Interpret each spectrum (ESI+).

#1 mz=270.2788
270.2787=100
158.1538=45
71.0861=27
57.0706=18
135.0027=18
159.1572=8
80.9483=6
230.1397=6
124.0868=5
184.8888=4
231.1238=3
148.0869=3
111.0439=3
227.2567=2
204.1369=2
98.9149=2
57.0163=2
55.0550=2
Likely formula C17H35NO ([M+H]+, ion C17H36NO+). (p = 0.97). RT = 395 s.
Chance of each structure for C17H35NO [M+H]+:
- N,N-bis(2-ethylhexyl)formamide, CCCCC(CC)CN(C=O)CC(CC)CCCC 24%
- N-octylnonanamide, CCCCCCCCNC(=O)CCCCCCCC 6%
- N,N-dioctylformamide, CCCCCCCCN(C=O)CCCCCCCC 4%
- not listed 66%
Fragment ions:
- 57.0706 C4H9+
- 71.0861 C5H11+
- 158.1538 C9H20NO+
- 270.2787 precursor

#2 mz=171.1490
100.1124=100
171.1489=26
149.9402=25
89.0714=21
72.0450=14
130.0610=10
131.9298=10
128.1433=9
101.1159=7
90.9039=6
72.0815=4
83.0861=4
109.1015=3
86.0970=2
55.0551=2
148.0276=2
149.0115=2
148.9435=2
Likely formula C9H18N2O ([M+H]+, ion C9H19N2O+). (p = 0.90). RT = 399 s.
Chance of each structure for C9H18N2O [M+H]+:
- 2-amino-N-cyclohexylpropanamide, CC(N)C(=O)NC1CCCCC1 21%
- not listed 79%
Fragment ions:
- 72.0450 C3H6NO+
- 72.0815 C4H10N+
- 83.0861 C6H11+
- 89.0714 C3H9N2O+
- 100.1124 C6H14N+
- 128.1433 C8H18N+
- 171.1489 precursor

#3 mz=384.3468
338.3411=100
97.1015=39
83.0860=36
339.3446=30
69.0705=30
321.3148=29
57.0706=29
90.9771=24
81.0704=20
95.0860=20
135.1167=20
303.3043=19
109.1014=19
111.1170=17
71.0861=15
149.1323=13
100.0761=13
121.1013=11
Likely formula C23H45NO3 ([M+H]+, ion C23H46NO3+). (p = 0.93). RT = 418 s.
Chance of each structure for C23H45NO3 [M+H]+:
- 23-amino-23-oxotricosanoic acid, NC(=O)CCCCCCCCCCCCCCCCCCCCCC(=O)O 14%
- not listed 86%
Fragment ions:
- 57.0706 C4H9+
- 69.0705 C5H9+
- 71.0861 C5H11+
- 81.0704 C6H9+
- 83.0860 C6H11+
- 95.0860 C7H11+
- 97.1015 C7H13+
- 100.0761 C5H10NO+
- 109.1014 C8H13+
- 111.1170 C8H15+
- 121.1013 C9H13+
- 135.1167 C10H15+
- 149.1323 C11H17+
- 303.3043 C22H39+
- 321.3148 C22H41O+
- 338.3411 C22H44NO+

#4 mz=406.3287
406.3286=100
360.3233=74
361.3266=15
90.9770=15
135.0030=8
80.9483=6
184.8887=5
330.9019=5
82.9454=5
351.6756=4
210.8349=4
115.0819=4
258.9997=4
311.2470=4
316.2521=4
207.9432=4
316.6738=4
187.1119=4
Likely formula C23H45NO3 ([M+Na]+, ion C23H45NNaO3+). Another ion of the same compound would help confirm this. (p = 0.92). RT = 418 s.
Fragment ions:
- 360.3233 C22H43NNaO+
- 406.3286 precursor

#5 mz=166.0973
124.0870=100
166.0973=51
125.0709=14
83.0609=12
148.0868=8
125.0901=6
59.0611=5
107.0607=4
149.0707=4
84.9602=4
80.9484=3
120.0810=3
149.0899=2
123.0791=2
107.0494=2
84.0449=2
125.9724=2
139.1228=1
Likely formula C8H11N3O ([M+H]+, ion C8H12N3O+). Class: Organonitrogen compounds. (p = 0.96). RT = 419 s.
Chance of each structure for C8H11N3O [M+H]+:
- N-(4,6-dimethylpyrimidin-2-yl)acetamide, CC(=O)Nc1nc(C)cc(C)n1 5%
- N-(2,5-dimethylpyrimidin-4-yl)acetamide, CC(=O)Nc1nc(C)ncc1C (in silico) 5%
- not listed 90%
Fragment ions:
- 59.0611 C2H7N2+
- 83.0609 C4H7N2+
- 107.0607 C6H7N2+
- 124.0870 C6H10N3+
- 125.0709 C6H9N2O+
- 148.0868 C8H10N3+
- 149.0707 C8H9N2O+
- 166.0973 precursor

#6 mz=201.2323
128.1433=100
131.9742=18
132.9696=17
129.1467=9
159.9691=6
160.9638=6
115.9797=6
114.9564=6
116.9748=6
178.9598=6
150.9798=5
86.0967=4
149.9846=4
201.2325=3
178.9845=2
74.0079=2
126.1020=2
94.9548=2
Likely formula C12H28N2 ([M+H]+, ion C12H29N2+). (p = 0.93). RT = 426 s.
Chance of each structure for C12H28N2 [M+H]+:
- N,N,N',N'-tetraethylbutane-1,4-diamine, CCN(CC)CCCCN(CC)CC 34%
- not listed 66%
Fragment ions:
- 86.0967 C5H12N+
- 128.1433 C8H18N+
- 201.2325 precursor

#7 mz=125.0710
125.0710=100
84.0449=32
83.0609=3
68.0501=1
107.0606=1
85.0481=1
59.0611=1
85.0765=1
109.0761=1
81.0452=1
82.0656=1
Ion formula C6H9N2O+; adduct and structure open. (p = 1.00). RT = 436 s.
Fragment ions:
- 68.0501 C4H6N+
- 83.0609 C4H7N2+
- 84.0449 C4H6NO+
- 107.0606 C6H7N2+
- 125.0710 precursor

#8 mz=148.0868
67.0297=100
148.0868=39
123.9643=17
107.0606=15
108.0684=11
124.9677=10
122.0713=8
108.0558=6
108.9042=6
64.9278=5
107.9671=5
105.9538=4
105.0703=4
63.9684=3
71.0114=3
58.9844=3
Ion formula C8H10N3+; adduct and structure open. (p = 0.99). RT = 439 s.
Fragment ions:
- 67.0297 C3H3N2+
- 107.0606 C6H7N2+
- 108.0558 C5H6N3+
- 108.0684 C6H8N2+•
- 122.0713 C6H8N3+
- 148.0868 precursor

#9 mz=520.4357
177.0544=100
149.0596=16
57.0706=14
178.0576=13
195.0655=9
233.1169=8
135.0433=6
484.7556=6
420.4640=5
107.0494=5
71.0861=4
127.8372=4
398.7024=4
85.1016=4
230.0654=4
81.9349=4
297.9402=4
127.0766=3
Likely formula C32H54O4 ([M+NH4]+, ion C32H58NO4+). (p = 0.95). RT = 447 s.
Fragment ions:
- 57.0706 C4H9+
- 71.0861 C5H11+
- 85.1016 C6H13+
- 107.0494 C7H7O+
- 135.0433 C8H7O2+
- 149.0596 C9H9O2+
- 177.0544 C10H9O3+
- 195.0655 C10H11O4+
- 233.1169 C14H17O3+

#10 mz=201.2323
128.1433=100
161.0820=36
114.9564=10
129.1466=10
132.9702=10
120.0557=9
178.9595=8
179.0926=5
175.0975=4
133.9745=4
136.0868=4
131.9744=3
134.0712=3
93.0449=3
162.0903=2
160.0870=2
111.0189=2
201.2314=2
Likely formula C12H28N2 ([M+H]+, ion C12H29N2+). (p = 0.92). RT = 447 s.
Chance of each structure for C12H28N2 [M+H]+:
- N,N,N',N'-tetraethylbutane-1,4-diamine, CCN(CC)CCCCN(CC)CC 28%
- not listed 72%
Fragment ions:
- 128.1433 C8H18N+
- 201.2314 precursor

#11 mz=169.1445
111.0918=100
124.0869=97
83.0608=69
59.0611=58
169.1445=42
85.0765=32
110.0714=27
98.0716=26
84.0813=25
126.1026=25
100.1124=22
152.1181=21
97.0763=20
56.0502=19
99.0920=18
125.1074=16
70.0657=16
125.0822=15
Ion formula C8H17N4+; adduct and structure open. (p = 0.99). RT = 459 s.
Fragment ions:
- 56.0502 C3H6N+
- 59.0611 C2H7N2+
- 70.0657 C4H8N+
- 83.0608 C4H7N2+
- 84.0813 C5H10N+
- 85.0765 C4H9N2+
- 97.0763 C5H9N2+
- 98.0716 C4H8N3+
- 99.0920 C5H11N2+
- 100.1124 C6H14N+
- 110.0714 C5H8N3+
- 111.0918 C6H11N2+
- 124.0869 C6H10N3+
- 125.0822 C5H9N4+
- 125.1074 C7H13N2+
- 126.1026 C6H12N3+
- 152.1181 C8H14N3+
- 169.1445 precursor

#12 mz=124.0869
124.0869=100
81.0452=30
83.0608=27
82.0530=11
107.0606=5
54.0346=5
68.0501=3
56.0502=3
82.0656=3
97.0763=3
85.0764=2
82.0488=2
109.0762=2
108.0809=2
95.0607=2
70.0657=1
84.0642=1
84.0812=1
Ion formula C6H10N3+; adduct and structure open. (p = 1.00). RT = 460 s.
Fragment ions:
- 54.0346 C3H4N+
- 56.0502 C3H6N+
- 68.0501 C4H6N+
- 70.0657 C4H8N+
- 81.0452 C4H5N2+
- 82.0656 C5H8N+
- 83.0608 C4H7N2+
- 85.0764 C4H9N2+
- 95.0607 C5H7N2+
- 97.0763 C5H9N2+
- 107.0606 C6H7N2+
- 124.0869 precursor

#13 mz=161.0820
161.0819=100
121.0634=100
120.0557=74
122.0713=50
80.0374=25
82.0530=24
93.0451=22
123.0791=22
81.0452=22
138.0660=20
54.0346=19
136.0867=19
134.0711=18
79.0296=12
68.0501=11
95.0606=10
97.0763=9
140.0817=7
Ion formula C8H9N4+; adduct and structure open. (p = 1.00). RT = 460 s.
Fragment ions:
- 54.0346 C3H4N+
- 68.0501 C4H6N+
- 79.0296 C4H3N2+
- 80.0374 C4H4N2+•
- 81.0452 C4H5N2+
- 93.0451 C5H5N2+
- 95.0606 C5H7N2+
- 120.0557 C6H6N3+
- 121.0634 C6H7N3+•
- 122.0713 C6H8N3+
- 134.0711 C7H8N3+
- 161.0819 precursor

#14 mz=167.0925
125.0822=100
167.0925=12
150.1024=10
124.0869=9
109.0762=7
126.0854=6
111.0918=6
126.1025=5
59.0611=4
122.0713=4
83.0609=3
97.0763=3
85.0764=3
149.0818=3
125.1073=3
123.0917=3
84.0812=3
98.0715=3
Ion formula C7H11N4O+; adduct and structure open. Class: Organonitrogen compounds. (p = 0.98). RT = 461 s.
Fragment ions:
- 109.0762 C6H9N2+
- 111.0918 C6H11N2+
- 124.0869 C6H10N3+
- 125.0822 C5H9N4+
- 167.0925 precursor

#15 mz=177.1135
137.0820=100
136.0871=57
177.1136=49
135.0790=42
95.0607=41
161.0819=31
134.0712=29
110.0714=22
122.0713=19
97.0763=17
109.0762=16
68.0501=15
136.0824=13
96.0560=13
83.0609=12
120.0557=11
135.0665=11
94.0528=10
Ion formula C9H13N4+; adduct and structure open. (p = 0.91). RT = 462 s.
Fragment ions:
- 68.0501 C4H6N+
- 83.0609 C4H7N2+
- 95.0607 C5H7N2+
- 96.0560 C4H6N3+
- 97.0763 C5H9N2+
- 109.0762 C6H9N2+
- 110.0714 C5H8N3+
- 120.0557 C6H6N3+
- 122.0713 C6H8N3+
- 134.0712 C7H8N3+
- 135.0665 C6H7N4+
- 135.0790 C7H9N3+•
- 136.0871 C7H10N3+
- 137.0820 C6H9N4+
- 161.0819 C8H9N4+
- 177.1136 precursor

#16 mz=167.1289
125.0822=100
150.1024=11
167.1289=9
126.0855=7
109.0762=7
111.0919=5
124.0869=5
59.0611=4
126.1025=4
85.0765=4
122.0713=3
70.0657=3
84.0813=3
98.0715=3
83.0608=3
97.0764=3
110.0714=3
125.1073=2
Ion formula C8H15N4+; adduct and structure open. (p = 1.00). RT = 463 s.
Fragment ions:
- 109.0762 C6H9N2+
- 111.0919 C6H11N2+
- 124.0869 C6H10N3+
- 125.0822 C5H9N4+
- 150.1024 C8H12N3+
- 167.1289 precursor

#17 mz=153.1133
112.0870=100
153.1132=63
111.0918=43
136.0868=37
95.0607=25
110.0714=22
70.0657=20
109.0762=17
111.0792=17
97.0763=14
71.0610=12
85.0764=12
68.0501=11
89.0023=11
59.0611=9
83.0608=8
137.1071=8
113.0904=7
Ion formula C7H13N4+; adduct and structure open. (p = 1.00). RT = 465 s.
Fragment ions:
- 59.0611 C2H7N2+
- 68.0501 C4H6N+
- 70.0657 C4H8N+
- 71.0610 C3H7N2+
- 83.0608 C4H7N2+
- 85.0764 C4H9N2+
- 95.0607 C5H7N2+
- 97.0763 C5H9N2+
- 109.0762 C6H9N2+
- 110.0714 C5H8N3+
- 111.0918 C6H11N2+
- 112.0870 C5H10N3+
- 136.0868 C7H10N3+
- 153.1132 precursor

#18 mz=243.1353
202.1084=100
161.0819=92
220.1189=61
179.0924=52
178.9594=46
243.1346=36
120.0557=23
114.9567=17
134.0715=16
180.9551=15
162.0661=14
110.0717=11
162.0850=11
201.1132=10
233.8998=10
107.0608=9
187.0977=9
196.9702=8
Ion formula C12H15N6+; adduct and structure open. Another ion of the same compound would help confirm this. (p = 0.94). RT = 465 s.
Fragment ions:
- 107.0608 C6H7N2+
- 110.0717 C5H8N3+
- 120.0557 C6H6N3+
- 134.0715 C7H8N3+
- 161.0819 C8H9N4+
- 187.0977 C10H11N4+
- 201.1132 C11H13N4+
- 202.1084 C10H12N5+
- 243.1346 precursor

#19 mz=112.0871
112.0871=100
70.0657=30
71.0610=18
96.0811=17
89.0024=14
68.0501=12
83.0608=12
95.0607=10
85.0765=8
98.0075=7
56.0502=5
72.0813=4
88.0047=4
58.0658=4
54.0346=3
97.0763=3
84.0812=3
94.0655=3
Ion formula C5H10N3+; adduct and structure open. (p = 1.00). RT = 467 s.
Fragment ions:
- 54.0346 C3H4N+
- 56.0502 C3H6N+
- 58.0658 C3H8N+
- 68.0501 C4H6N+
- 70.0657 C4H8N+
- 71.0610 C3H7N2+
- 72.0813 C4H10N+
- 83.0608 C4H7N2+
- 85.0765 C4H9N2+
- 95.0607 C5H7N2+
- 112.0871 precursor

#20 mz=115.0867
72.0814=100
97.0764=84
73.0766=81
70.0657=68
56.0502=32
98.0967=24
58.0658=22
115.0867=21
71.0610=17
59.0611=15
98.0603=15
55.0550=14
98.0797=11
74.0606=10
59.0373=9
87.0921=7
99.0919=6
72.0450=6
Likely formula C5H10N2O ([M+H]+, ion C5H11N2O+). (p = 0.91). RT = 467 s.
Fragment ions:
- 55.0550 C4H7+
- 56.0502 C3H6N+
- 58.0658 C3H8N+
- 59.0611 C2H7N2+
- 70.0657 C4H8N+
- 71.0610 C3H7N2+
- 72.0450 C3H6NO+
- 72.0814 C4H10N+
- 73.0766 C3H9N2+
- 74.0606 C3H8NO+
- 87.0921 C4H11N2+
- 97.0764 C5H9N2+
- 98.0603 C5H8NO+
- 115.0867 precursor

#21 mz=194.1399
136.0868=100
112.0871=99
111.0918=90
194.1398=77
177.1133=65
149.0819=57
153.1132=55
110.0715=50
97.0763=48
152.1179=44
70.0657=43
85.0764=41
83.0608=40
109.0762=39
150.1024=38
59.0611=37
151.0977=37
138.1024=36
Ion formula C9H16N5+; adduct and structure open. (p = 0.99). RT = 470 s.
Fragment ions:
- 59.0611 C2H7N2+
- 70.0657 C4H8N+
- 83.0608 C4H7N2+
- 85.0764 C4H9N2+
- 97.0763 C5H9N2+
- 109.0762 C6H9N2+
- 110.0715 C5H8N3+
- 111.0918 C6H11N2+
- 112.0871 C5H10N3+
- 136.0868 C7H10N3+
- 138.1024 C7H12N3+
- 149.0819 C7H9N4+
- 150.1024 C8H12N3+
- 151.0977 C7H11N4+
- 152.1179 C8H14N3+
- 153.1132 C7H13N4+
- 194.1398 precursor

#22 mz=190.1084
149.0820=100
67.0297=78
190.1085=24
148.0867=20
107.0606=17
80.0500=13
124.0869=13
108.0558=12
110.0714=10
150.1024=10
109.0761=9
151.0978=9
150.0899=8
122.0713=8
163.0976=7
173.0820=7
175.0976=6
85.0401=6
Ion formula C9H12N5+; adduct and structure open. (p = 0.99). RT = 472 s.
Fragment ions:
- 67.0297 C3H3N2+
- 80.0500 C5H6N+
- 107.0606 C6H7N2+
- 108.0558 C5H6N3+
- 109.0761 C6H9N2+
- 110.0714 C5H8N3+
- 122.0713 C6H8N3+
- 124.0869 C6H10N3+
- 148.0867 C8H10N3+
- 149.0820 C7H9N4+
- 150.1024 C8H12N3+
- 151.0978 C7H11N4+
- 163.0976 C8H11N4+
- 173.0820 C9H9N4+
- 190.1085 precursor

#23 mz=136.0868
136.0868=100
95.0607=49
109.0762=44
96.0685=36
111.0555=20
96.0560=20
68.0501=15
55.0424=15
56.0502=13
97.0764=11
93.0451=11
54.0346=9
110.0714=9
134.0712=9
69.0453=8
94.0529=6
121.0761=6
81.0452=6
Ion formula C7H10N3+; adduct and structure open. (p = 0.94). RT = 473 s.
Fragment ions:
- 54.0346 C3H4N+
- 56.0502 C3H6N+
- 68.0501 C4H6N+
- 69.0453 C3H5N2+
- 81.0452 C4H5N2+
- 93.0451 C5H5N2+
- 94.0529 C5H6N2+•
- 95.0607 C5H7N2+
- 96.0560 C4H6N3+
- 97.0764 C5H9N2+
- 109.0762 C6H9N2+
- 110.0714 C5H8N3+
- 136.0868 precursor

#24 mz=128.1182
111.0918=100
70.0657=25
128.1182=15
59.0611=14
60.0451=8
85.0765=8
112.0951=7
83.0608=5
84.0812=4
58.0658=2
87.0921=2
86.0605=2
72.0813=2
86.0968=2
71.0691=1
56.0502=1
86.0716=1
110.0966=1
Ion formula C6H14N3+; adduct and structure open. (p = 1.00). RT = 476 s.
Chance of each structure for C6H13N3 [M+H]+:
- 2-(2-methyl-4,5-dihydroimidazol-1-yl)ethanamine, CC1=NCCN1CCN 10%
- not listed 90%
Fragment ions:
- 59.0611 C2H7N2+
- 70.0657 C4H8N+
- 83.0608 C4H7N2+
- 84.0812 C5H10N+
- 85.0765 C4H9N2+
- 111.0918 C6H11N2+
- 128.1182 precursor

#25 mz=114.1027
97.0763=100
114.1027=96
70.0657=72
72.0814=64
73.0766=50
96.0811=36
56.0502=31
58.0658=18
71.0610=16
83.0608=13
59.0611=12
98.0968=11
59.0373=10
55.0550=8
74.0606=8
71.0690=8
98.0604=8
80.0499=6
Ion formula C5H12N3+; adduct and structure open. (p = 1.00). RT = 477 s.
Fragment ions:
- 55.0550 C4H7+
- 56.0502 C3H6N+
- 58.0658 C3H8N+
- 59.0611 C2H7N2+
- 70.0657 C4H8N+
- 71.0610 C3H7N2+
- 72.0814 C4H10N+
- 73.0766 C3H9N2+
- 83.0608 C4H7N2+
- 97.0763 C5H9N2+
- 114.1027 precursor

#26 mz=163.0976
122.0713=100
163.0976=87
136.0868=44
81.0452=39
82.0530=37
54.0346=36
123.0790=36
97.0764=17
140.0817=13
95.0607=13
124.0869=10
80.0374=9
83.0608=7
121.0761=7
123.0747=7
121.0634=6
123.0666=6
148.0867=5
Ion formula C8H11N4+; adduct and structure open. (p = 1.00). RT = 481 s.
Fragment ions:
- 54.0346 C3H4N+
- 81.0452 C4H5N2+
- 83.0608 C4H7N2+
- 95.0607 C5H7N2+
- 97.0764 C5H9N2+
- 121.0761 C7H9N2+
- 122.0713 C6H8N3+
- 123.0666 C5H7N4+
- 123.0790 C6H9N3+•
- 124.0869 C6H10N3+
- 136.0868 C7H10N3+
- 163.0976 precursor

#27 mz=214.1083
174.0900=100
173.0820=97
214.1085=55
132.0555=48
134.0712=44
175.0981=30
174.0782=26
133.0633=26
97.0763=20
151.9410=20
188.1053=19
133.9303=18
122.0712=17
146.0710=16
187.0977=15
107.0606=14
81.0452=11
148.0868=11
Ion formula C11H12N5+; adduct and structure open. (p = 0.96). RT = 482 s.
Fragment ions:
- 81.0452 C4H5N2+
- 97.0763 C5H9N2+
- 107.0606 C6H7N2+
- 122.0712 C6H8N3+
- 132.0555 C7H6N3+
- 133.0633 C7H7N3+•
- 134.0712 C7H8N3+
- 146.0710 C8H8N3+
- 148.0868 C8H10N3+
- 173.0820 C9H9N4+
- 174.0782 C8H8N5+
- 174.0900 C9H10N4+•
- 175.0981 C9H11N4+
- 187.0977 C10H11N4+
- 188.1053 C10H12N4+•
- 214.1085 precursor

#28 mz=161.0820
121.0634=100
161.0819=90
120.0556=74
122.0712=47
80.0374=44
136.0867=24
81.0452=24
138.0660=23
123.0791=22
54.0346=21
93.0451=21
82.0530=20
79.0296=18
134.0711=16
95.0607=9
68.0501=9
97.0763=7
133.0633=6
Ion formula C8H9N4+; adduct and structure open. (p = 1.00). RT = 484 s.
Fragment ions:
- 54.0346 C3H4N+
- 68.0501 C4H6N+
- 79.0296 C4H3N2+
- 80.0374 C4H4N2+•
- 81.0452 C4H5N2+
- 93.0451 C5H5N2+
- 95.0607 C5H7N2+
- 120.0556 C6H6N3+
- 121.0634 C6H7N3+•
- 122.0712 C6H8N3+
- 134.0711 C7H8N3+
- 161.0819 precursor

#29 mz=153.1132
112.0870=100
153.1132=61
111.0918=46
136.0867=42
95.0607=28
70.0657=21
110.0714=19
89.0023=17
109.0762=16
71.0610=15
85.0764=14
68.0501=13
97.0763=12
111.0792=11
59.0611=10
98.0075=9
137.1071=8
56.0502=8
Ion formula C7H13N4+; adduct and structure open. (p = 1.00). RT = 486 s.
Fragment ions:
- 56.0502 C3H6N+
- 59.0611 C2H7N2+
- 68.0501 C4H6N+
- 70.0657 C4H8N+
- 71.0610 C3H7N2+
- 85.0764 C4H9N2+
- 95.0607 C5H7N2+
- 97.0763 C5H9N2+
- 109.0762 C6H9N2+
- 110.0714 C5H8N3+
- 111.0918 C6H11N2+
- 112.0870 C5H10N3+
- 136.0867 C7H10N3+
- 153.1132 precursor

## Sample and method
Source: Homo sapiens
Instrument: Q Exactive
Study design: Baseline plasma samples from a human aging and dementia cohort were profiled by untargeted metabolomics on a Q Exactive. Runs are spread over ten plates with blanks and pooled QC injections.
Material: blood plasma
Study: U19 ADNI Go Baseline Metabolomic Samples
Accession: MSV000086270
